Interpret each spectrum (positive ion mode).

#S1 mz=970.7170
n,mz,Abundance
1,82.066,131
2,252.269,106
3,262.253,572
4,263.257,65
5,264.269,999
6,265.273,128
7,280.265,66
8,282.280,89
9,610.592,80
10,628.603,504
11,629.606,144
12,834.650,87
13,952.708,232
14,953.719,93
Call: Likely formula C54H99NO13 ([M+H]+, ion C54H100NO13+). Class: Sphingolipids. Estimated probability 0.99. Observed at 10.4 min.
Peak formulas, by exact mass: 82.066 C5H8N+; 252.269 C17H34N+; 262.253 C18H32N+; 264.269 C18H34N+; 280.265 C18H34NO+; 282.280 C18H36NO+; 834.650 C49H88NO9+; 952.708 C54H98NO12+ (H2O lost)

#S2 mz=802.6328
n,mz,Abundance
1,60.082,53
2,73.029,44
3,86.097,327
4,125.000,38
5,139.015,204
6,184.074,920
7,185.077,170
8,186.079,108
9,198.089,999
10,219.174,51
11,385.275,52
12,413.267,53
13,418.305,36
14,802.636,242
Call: phosphatidylcholine; PC 37:1; C45H88NO8P; [M+H]+. Only the total of carbons and double bonds is known. Observed at 10.4 min.
Peak formulas, by exact mass: 60.082 C3H10N+; 73.029 C3H5O2+; 86.097 C5H12N+; 139.015 C3H8O4P+; 184.074 C5H15NO4P+; 198.089 C6H17NO4P+; 219.174 C15H23O+; 413.267 C19H42O7P+; 802.636 C45H89NO8P+ precursor

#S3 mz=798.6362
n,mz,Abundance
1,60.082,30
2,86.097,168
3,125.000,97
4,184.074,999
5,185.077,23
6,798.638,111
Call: Level 3: PC O-38:3 | C46H88NO7P | [M+H]+. Observed at 10.4 min.
Peak formulas, by exact mass: 86.097 C5H12N+; 125.000 C2H6O4P+; 184.074 C5H15NO4P+; 798.638 C46H89NO7P+ precursor

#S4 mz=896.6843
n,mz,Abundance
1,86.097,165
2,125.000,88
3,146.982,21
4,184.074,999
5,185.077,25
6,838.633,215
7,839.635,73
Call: Unknown. Observed at 10.5 min.

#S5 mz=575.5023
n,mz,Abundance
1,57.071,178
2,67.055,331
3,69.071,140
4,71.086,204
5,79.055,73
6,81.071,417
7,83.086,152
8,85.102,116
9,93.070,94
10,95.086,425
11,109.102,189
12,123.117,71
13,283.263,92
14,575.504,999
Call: Likely formula C37H68O5 ([M+H-H2O]+, ion C37H67O4+). Class: Glycerolipids. Estimated probability 0.94. Observed at 10.5 min.
Peak formulas, by exact mass: 57.071 C4H9+; 67.055 C5H7+; 69.071 C5H9+; 71.086 C5H11+; 79.055 C6H7+; 81.071 C6H9+; 83.086 C6H11+; 85.102 C6H13+; 93.070 C7H9+; 95.086 C7H11+; 109.102 C8H13+; 123.117 C9H15+; 575.504 C37H67O4+ precursor

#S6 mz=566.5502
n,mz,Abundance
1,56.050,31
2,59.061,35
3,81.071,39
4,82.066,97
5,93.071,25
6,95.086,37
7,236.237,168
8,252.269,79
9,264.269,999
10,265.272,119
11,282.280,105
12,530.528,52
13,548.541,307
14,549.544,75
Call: Lipid: Cer 18:1;O2/18:0 (C36H71NO3, [M+H]+). Double-bond positions are not determined. Observed at 10.5 min.
Peak formulas, by exact mass: 82.066 C5H8N+; 236.237 C16H30N+; 252.269 C17H34N+; 264.269 C18H34N+; 282.280 C18H36NO+; 548.541 C36H70NO2+ (H2O lost)

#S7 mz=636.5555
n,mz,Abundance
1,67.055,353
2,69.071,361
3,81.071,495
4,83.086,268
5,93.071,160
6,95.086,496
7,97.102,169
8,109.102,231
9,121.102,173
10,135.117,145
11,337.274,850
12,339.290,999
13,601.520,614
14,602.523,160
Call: Lipid: DG 18:1_18:2 (C39H70O5, [M+NH4]+). Observed at 10.5 min.
Peak formulas, by exact mass: 67.055 C5H7+; 69.071 C5H9+; 81.071 C6H9+; 83.086 C6H11+; 93.071 C7H9+; 95.086 C7H11+; 97.102 C7H13+; 109.102 C8H13+; 121.102 C9H13+; 135.117 C10H15+; 337.274 C21H37O3+; 339.290 C21H39O3+; 601.520 C39H69O4+ (H2O + NH3 lost)

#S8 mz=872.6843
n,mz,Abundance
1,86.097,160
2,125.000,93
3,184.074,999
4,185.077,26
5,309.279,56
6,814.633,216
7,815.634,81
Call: Unknown. Observed at 10.6 min.

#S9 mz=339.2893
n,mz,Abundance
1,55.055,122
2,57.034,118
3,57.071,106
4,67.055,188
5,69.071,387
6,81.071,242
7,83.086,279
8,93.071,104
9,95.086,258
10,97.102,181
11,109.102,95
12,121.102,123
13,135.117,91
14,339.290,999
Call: Ion formula C21H39O3+; adduct and structure open. Estimated probability 1.00. Observed at 10.6 min.
Peak formulas, by exact mass: 55.055 C4H7+; 57.034 C3H5O+; 57.071 C4H9+; 67.055 C5H7+; 69.071 C5H9+; 81.071 C6H9+; 83.086 C6H11+; 93.071 C7H9+; 95.086 C7H11+; 97.102 C7H13+; 109.102 C8H13+; 121.102 C9H13+; 135.117 C10H15+; 339.290 C21H39O3+ precursor

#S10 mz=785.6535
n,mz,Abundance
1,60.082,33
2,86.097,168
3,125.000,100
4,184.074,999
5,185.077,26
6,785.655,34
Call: Level 3: SM 40:2;O2 | C45H89N2O6P | [M+H]+. Only the total of carbons and double bonds is known. Observed at 10.6 min.
Peak formulas, by exact mass: 86.097 C5H12N+; 125.000 C2H6O4P+; 184.074 C5H15NO4P+; 785.655 C45H90N2O6P+ precursor

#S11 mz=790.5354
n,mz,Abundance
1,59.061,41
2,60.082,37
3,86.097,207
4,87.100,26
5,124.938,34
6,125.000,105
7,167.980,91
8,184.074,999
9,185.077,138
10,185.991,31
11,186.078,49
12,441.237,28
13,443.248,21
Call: Level 4: C45H77NO8P+. Observed at 10.6 min.
Peak formulas, by exact mass: 86.097 C5H12N+; 125.000 C2H6O4P+; 184.074 C5H15NO4P+

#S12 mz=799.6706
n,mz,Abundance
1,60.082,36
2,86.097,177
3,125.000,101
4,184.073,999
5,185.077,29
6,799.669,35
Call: sphingomyelin; SM 41:2;O2; C46H91N2O6P; [M+H]+. Only the total of carbons and double bonds is known. Observed at 10.6 min.
Peak formulas, by exact mass: 86.097 C5H12N+; 125.000 C2H6O4P+; 184.073 C5H15NO4P+; 799.669 C46H92N2O6P+ precursor

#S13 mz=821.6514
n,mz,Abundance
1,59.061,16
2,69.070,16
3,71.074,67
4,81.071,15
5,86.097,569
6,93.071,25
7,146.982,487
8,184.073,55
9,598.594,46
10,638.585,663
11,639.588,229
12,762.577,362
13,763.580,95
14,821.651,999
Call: Likely formula C46H91N2O6P ([M+Na]+, ion C46H91N2NaO6P+). Class: Sphingolipids. Estimated probability 0.99. Observed at 10.6 min.
Peak formulas, by exact mass: 86.097 C5H12N+; 146.982 C2H5NaO4P+; 762.577 C43H82NNaO6P+ (C3H9N lost); 821.651 C46H91N2NaO6P+ precursor

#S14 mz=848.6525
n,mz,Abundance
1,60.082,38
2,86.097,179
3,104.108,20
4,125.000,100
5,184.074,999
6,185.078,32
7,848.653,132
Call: [M+H]+ of PC O-42:6, C50H90NO7P (rule-based lipid annotation). Observed at 10.7 min.
Peak formulas, by exact mass: 86.097 C5H12N+; 125.000 C2H6O4P+; 184.074 C5H15NO4P+; 848.653 C50H91NO7P+ precursor

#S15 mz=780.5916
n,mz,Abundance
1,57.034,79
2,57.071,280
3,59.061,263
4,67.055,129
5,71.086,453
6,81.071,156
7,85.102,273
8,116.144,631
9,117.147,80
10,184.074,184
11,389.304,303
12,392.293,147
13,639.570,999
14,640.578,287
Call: Ion formula C45H83NO7P+; adduct and structure open. Class: Glycerophospholipids. Estimated probability 0.95. Observed at 10.7 min.
Peak formulas, by exact mass: 57.034 C3H5O+; 57.071 C4H9+; 67.055 C5H7+; 71.086 C5H11+; 81.071 C6H9+; 85.102 C6H13+; 116.144 C7H18N+; 184.074 C5H15NO4P+; 392.293 C20H43NO4P+; 639.570 C43H75O3+; 640.578 C43H76O3+•

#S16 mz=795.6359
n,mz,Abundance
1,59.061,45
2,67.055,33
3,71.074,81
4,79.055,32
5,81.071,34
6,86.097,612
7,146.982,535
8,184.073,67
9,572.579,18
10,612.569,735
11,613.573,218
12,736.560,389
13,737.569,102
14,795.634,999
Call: Likely formula C44H89N2O6P ([M+Na]+, ion C44H89N2NaO6P+). Estimated probability 0.94. Observed at 10.7 min.
Peak formulas, by exact mass: 59.061 C2H7N2+; 67.055 C5H7+; 79.055 C6H7+; 81.071 C6H9+; 86.097 C5H12N+; 146.982 C2H5NaO4P+; 612.569 C39H75NNaO2+; 795.634 C44H89N2NaO6P+ precursor

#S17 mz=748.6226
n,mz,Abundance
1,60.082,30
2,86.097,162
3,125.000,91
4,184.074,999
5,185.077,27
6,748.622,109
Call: Lipid: PC O-34:0 (C42H86NO7P, [M+H]+). Only the total of carbons and double bonds is known. Observed at 10.7 min.
Peak formulas, by exact mass: 86.097 C5H12N+; 125.000 C2H6O4P+; 184.074 C5H15NO4P+; 748.622 C42H87NO7P+ precursor

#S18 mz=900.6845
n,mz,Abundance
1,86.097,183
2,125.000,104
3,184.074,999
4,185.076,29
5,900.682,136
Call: Ion formula C54H95NO7P+; adduct and structure open. Class: Glycerophospholipids. Estimated probability 0.93. Observed at 10.7 min.
Peak formulas, by exact mass: 86.097 C5H12N+; 125.000 C2H6O4P+; 184.074 C5H15NO4P+; 900.682 C54H95NO7P+ precursor

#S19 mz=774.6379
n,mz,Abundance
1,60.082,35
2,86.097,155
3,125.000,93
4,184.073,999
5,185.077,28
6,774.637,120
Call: [M+H]+ of PC O-36:1, C44H88NO7P (rule-based lipid annotation). Observed at 10.8 min.
Peak formulas, by exact mass: 86.097 C5H12N+; 125.000 C2H6O4P+; 184.073 C5H15NO4P+; 774.637 C44H89NO7P+ precursor

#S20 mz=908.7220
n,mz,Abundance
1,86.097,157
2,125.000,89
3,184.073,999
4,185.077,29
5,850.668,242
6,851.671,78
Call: Unassigned. Observed at 10.8 min.

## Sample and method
Organism or sample type: Homo sapiens
Preparation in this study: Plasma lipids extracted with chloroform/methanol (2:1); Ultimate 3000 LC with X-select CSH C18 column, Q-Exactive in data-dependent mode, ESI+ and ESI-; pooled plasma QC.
Extract: chloroform/methanol (2:1)
Material: plasma
Title: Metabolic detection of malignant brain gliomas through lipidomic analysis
Tags: Malignant brain gliomas, Lipidomics
